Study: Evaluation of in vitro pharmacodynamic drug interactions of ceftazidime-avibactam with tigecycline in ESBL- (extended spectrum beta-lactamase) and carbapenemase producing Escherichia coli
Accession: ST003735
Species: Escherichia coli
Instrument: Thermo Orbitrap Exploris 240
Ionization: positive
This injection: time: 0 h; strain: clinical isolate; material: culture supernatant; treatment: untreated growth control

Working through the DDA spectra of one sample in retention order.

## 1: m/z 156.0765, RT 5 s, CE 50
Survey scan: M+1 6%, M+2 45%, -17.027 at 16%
110.0710 100 C5H8N3+ (loss of CH2O2)
83.0606 22 C4H7N2+ (loss of C2H3NO2)
74.0725 14
60.0565 18
Call: C6H10N3O2+; most likely C6H9N3O2 as [M+H]+. No structure assigned. Confidence 0.99.
Ranked candidates for C6H9N3O2 [M+H]+: histidine, NC(Cc1c[nH]cn1)C(=O)O (45%) | none of these (55%)

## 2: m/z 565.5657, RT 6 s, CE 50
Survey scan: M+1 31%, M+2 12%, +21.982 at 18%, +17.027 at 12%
550.5771 15
310.3099 100 C20H40NO+
309.3251 28
285.8829 13
282.2784 96 C18H36NO+
114.9124 17
89.0998 16
85.0675 13
83.0812 13
Call: C36H73N2O2+; most likely C36H72N2O2 as [M+H]+. No structure assigned. Confidence 0.96.
Ranked candidates for C36H72N2O2 [M+H]+: N-[2-(hexadecanoylamino)ethyl]octadecanamide, CCCCCCCCCCCCCCCCCC(=O)NCCNC(=O)CCCCCCCCCCCCCCC (30%) | CCCCCCCCCCCCCCCC(=O)NCCN(CC)C(=O)CCCCCCCCCCCCCCC (in silico) (5%) | none of these (65%)

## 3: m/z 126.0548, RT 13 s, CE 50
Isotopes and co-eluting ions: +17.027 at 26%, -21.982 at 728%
126.0547 100 C6H8NO2+ precursor
109.0746 30
70.0652 69 C4H8N+ (loss of C2O2)
Call: The ion is C6H8NO2+. Confidence 0.99.

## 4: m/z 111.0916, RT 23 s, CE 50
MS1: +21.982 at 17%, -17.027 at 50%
111.0917 100 C6H11N2+ precursor
87.0563 20
82.0520 21
70.0649 21 C4H8N+ (loss of C2H3N)
Call: The ion is C6H11N2+. Confidence 0.99.

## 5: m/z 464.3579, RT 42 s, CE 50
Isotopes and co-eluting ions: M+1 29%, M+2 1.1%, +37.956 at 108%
424.0345 2
251.7405 2
171.1379 100 C10H19O2+ (*CCOC(=O)C(CC)CCCC)
101.0595 3
73.0283 11 C3H5O2+
57.0697 55 C4H9+ (*CCCC)
Call: [M+NH4]+ of C24H46O7: Tetraethylene glycol di(2-ethylhexanoate), CCCCC(CC)C(=O)OCCOCCOCCOCCOC(=O)C(CC)CCCC. Confidence 0.91.
Ranked candidates for C24H46O7 [M+NH4]+: Tetraethylene glycol di(2-ethylhexanoate), CCCCC(CC)C(=O)OCCOCCOCCOCCOC(=O)C(CC)CCCC (91%) | none of these (9%)
